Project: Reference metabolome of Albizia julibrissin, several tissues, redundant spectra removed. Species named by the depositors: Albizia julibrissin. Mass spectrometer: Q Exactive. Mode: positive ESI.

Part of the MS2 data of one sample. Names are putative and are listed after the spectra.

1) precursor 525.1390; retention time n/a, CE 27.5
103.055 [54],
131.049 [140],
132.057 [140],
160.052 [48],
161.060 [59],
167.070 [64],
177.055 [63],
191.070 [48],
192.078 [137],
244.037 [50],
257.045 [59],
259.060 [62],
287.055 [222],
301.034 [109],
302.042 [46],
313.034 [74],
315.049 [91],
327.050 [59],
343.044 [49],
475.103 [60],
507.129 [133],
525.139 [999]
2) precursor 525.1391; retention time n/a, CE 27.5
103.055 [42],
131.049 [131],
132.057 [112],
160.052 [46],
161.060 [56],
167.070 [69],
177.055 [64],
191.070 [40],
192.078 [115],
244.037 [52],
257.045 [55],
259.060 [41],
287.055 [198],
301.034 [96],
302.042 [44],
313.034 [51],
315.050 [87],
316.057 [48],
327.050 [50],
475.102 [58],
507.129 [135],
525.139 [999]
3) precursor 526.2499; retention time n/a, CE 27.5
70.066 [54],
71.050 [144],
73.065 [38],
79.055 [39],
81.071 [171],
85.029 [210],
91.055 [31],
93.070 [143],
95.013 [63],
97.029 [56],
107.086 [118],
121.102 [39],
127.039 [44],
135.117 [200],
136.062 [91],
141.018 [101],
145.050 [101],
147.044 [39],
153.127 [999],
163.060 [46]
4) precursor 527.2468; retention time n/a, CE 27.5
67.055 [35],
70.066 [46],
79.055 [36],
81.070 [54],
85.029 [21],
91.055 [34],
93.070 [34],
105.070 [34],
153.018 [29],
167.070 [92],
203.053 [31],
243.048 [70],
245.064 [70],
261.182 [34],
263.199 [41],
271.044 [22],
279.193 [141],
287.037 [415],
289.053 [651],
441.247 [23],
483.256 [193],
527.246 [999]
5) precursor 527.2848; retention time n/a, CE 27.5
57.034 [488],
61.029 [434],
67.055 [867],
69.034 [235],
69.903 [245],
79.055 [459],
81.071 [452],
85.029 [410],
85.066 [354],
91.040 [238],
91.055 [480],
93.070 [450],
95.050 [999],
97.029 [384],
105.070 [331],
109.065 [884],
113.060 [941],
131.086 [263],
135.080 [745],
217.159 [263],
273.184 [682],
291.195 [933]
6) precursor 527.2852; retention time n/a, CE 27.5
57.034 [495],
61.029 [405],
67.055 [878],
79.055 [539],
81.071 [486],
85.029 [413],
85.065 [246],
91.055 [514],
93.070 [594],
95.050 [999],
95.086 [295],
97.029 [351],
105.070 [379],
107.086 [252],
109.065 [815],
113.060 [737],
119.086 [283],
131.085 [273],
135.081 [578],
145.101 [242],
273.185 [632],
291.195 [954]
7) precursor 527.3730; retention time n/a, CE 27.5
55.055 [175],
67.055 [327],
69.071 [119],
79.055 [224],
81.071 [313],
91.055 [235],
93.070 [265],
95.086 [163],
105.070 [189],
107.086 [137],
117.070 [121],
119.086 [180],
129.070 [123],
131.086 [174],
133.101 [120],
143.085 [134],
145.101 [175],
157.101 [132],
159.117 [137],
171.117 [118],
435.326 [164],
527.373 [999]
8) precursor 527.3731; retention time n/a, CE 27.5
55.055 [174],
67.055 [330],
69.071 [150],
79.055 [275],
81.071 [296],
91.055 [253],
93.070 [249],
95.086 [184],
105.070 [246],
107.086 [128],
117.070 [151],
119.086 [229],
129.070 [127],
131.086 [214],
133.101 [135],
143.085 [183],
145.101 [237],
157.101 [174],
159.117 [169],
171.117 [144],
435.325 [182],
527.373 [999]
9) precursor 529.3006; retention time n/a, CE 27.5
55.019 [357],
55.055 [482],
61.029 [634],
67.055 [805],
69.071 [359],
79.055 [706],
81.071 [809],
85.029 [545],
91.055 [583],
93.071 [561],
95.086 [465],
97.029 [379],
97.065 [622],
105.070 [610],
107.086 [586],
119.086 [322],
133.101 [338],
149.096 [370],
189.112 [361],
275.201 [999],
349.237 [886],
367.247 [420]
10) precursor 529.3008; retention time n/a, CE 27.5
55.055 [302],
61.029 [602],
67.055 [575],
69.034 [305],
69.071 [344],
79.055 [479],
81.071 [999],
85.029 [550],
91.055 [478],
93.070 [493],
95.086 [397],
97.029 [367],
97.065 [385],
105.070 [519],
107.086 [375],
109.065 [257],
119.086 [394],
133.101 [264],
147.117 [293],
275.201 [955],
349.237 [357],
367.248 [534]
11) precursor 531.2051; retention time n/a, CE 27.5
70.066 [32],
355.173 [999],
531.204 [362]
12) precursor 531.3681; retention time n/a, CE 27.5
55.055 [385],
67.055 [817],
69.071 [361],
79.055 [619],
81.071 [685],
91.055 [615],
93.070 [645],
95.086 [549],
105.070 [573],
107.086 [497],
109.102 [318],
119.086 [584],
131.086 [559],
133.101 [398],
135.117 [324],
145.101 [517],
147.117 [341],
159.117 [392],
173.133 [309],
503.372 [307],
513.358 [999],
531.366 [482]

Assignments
1 (525.1390): Ion formula C27H25O11+; adduct and structure open.
Assigned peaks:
103.055 C8H7+
131.049 C9H7O+
132.057 C9H8O+•
160.052 C10H8O2+•
161.060 C10H9O2+
167.070 C9H11O3+
177.055 C10H9O3+
191.070 C11H11O3+
192.078 C11H12O3+•
244.037 C13H8O5+•
257.045 C14H9O5+
259.060 C14H11O5+
287.055 C15H11O6+
301.034 C15H9O7+
302.042 C15H10O7+•
313.034 C16H9O7+
315.049 C16H11O7+
327.050 C17H11O7+
343.044 C17H11O8+
475.103 C26H19O9+ (CH6O2 lost)
507.129 C27H23O10+ (H2O lost)
525.139 C27H25O11+ precursor
2 (525.1391): Ion formula C27H25O11+; adduct and structure open.
Assigned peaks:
103.055 C8H7+
131.049 C9H7O+
132.057 C9H8O+•
160.052 C10H8O2+•
161.060 C10H9O2+
167.070 C9H11O3+
177.055 C10H9O3+
191.070 C11H11O3+
192.078 C11H12O3+•
244.037 C13H8O5+•
257.045 C14H9O5+
259.060 C14H11O5+
287.055 C15H11O6+
301.034 C15H9O7+
302.042 C15H10O7+•
313.034 C16H9O7+
315.050 C16H11O7+
327.050 C17H11O7+
475.102 C26H19O9+ (CH6O2 lost)
507.129 C27H23O10+ (H2O lost)
525.139 C27H25O11+ precursor
3 (526.2499): Ion C22H40NO13+, likely [M+NH4]+ of C22H36O13; structure open.
Assigned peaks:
71.050 C4H7O+
81.071 C6H9+
85.029 C4H5O2+
93.070 C7H9+
95.013 C5H3O2+
97.029 C5H5O2+
107.086 C8H11+
127.039 C6H7O3+
135.117 C10H15+
141.018 C6H5O4+
145.050 C6H9O4+
153.127 C10H17O+
163.060 C6H11O5+
4 (527.2468): Ion C24H40NaO11+, likely [M+Na]+ of C24H40O11; structure open.
Assigned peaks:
67.055 C5H7+
79.055 C6H7+
81.070 C6H9+
91.055 C7H7+
93.070 C7H9+
105.070 C8H9+
153.018 C7H5O4+
167.070 C9H11O3+
203.053 C6H12NaO6+
243.048 C8H12NaO7+
245.064 C8H14NaO7+
261.182 C15H26NaO2+
263.199 C15H28NaO2+
279.193 C15H28NaO3+
287.037 C9H12NaO9+
289.053 C9H14NaO9+
483.256 C23H40NaO9+ (CO2 lost)
527.246 C24H40NaO11+ precursor
5 (527.2848): Ion formula C27H43O10+; adduct and structure open.
Assigned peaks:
57.034 C3H5O+
61.029 C2H5O2+
67.055 C5H7+
69.034 C4H5O+
79.055 C6H7+
81.071 C6H9+
85.029 C4H5O2+
85.066 C5H9O+
91.040 C3H7O3+
91.055 C7H7+
93.070 C7H9+
95.050 C6H7O+
97.029 C5H5O2+
105.070 C8H9+
109.065 C7H9O+
113.060 C6H9O2+
131.086 C10H11+
135.080 C9H11O+
217.159 C15H21O+
273.184 C18H25O2+
291.195 C18H27O3+
6 (527.2852): Ion formula C27H43O10+; adduct and structure open.
Assigned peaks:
57.034 C3H5O+
61.029 C2H5O2+
67.055 C5H7+
79.055 C6H7+
81.071 C6H9+
85.029 C4H5O2+
85.065 C5H9O+
91.055 C7H7+
93.070 C7H9+
95.050 C6H7O+
95.086 C7H11+
97.029 C5H5O2+
105.070 C8H9+
107.086 C8H11+
109.065 C7H9O+
113.060 C6H9O2+
119.086 C9H11+
131.085 C10H11+
135.081 C9H11O+
145.101 C11H13+
273.185 C18H25O2+
291.195 C18H27O3+
7 (527.3730): Ion formula C33H51O5+; adduct and structure open.
Assigned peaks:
55.055 C4H7+
67.055 C5H7+
69.071 C5H9+
79.055 C6H7+
81.071 C6H9+
91.055 C7H7+
93.070 C7H9+
95.086 C7H11+
105.070 C8H9+
107.086 C8H11+
117.070 C9H9+
119.086 C9H11+
129.070 C10H9+
131.086 C10H11+
133.101 C10H13+
143.085 C11H11+
145.101 C11H13+
157.101 C12H13+
159.117 C12H15+
171.117 C13H15+
435.326 C30H43O2+ (C3H8O3 lost)
527.373 C33H51O5+ precursor
8 (527.3731): Ion formula C33H51O5+; adduct and structure open.
Assigned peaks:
55.055 C4H7+
67.055 C5H7+
69.071 C5H9+
79.055 C6H7+
81.071 C6H9+
91.055 C7H7+
93.070 C7H9+
95.086 C7H11+
105.070 C8H9+
107.086 C8H11+
117.070 C9H9+
119.086 C9H11+
129.070 C10H9+
131.086 C10H11+
133.101 C10H13+
143.085 C11H11+
145.101 C11H13+
157.101 C12H13+
159.117 C12H15+
171.117 C13H15+
435.325 C30H43O2+ (C3H8O3 lost)
527.373 C33H51O5+ precursor
9 (529.3006): Ion formula C27H45O10+; adduct and structure open.
Assigned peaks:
55.019 C3H3O+
55.055 C4H7+
61.029 C2H5O2+
67.055 C5H7+
69.071 C5H9+
79.055 C6H7+
81.071 C6H9+
85.029 C4H5O2+
91.055 C7H7+
93.071 C7H9+
95.086 C7H11+
97.029 C5H5O2+
97.065 C6H9O+
105.070 C8H9+
107.086 C8H11+
119.086 C9H11+
133.101 C10H13+
149.096 C10H13O+
189.112 C9H17O4+
275.201 C18H27O2+
349.237 C21H33O4+
367.247 C21H35O5+
Ranked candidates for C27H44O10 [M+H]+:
CCC=CCC1C(=O)C=CC1CCCCCCCC(=O)OCC(O)COC1OC(CO)C(O)C(O)C1O: 0.11
none of these: 0.89
10 (529.3008): Ion formula C27H45O10+; adduct and structure open.
Assigned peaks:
55.055 C4H7+
61.029 C2H5O2+
67.055 C5H7+
69.034 C4H5O+
69.071 C5H9+
79.055 C6H7+
81.071 C6H9+
85.029 C4H5O2+
91.055 C7H7+
93.070 C7H9+
95.086 C7H11+
97.029 C5H5O2+
97.065 C6H9O+
105.070 C8H9+
107.086 C8H11+
109.065 C7H9O+
119.086 C9H11+
133.101 C10H13+
147.117 C11H15+
275.201 C18H27O2+
349.237 C21H33O4+
367.248 C21H35O5+
Ranked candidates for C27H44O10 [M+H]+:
CCC=CCC1C(=O)C=CC1CCCCCCCC(=O)OCC(O)COC1OC(CO)C(O)C(O)C1O: 0.11
none of these: 0.89
11 (531.2051): No annotation.
12 (531.3681): Ion formula C32H51O6+; adduct and structure open.
Assigned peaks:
55.055 C4H7+
67.055 C5H7+
69.071 C5H9+
79.055 C6H7+
81.071 C6H9+
91.055 C7H7+
93.070 C7H9+
95.086 C7H11+
105.070 C8H9+
107.086 C8H11+
109.102 C8H13+
119.086 C9H11+
131.086 C10H11+
133.101 C10H13+
135.117 C10H15+
145.101 C11H13+
147.117 C11H15+
159.117 C12H15+
173.133 C13H17+
503.372 C31H51O5+ (CO lost)
513.358 C32H49O5+ (H2O lost)
531.366 C32H51O6+ precursor
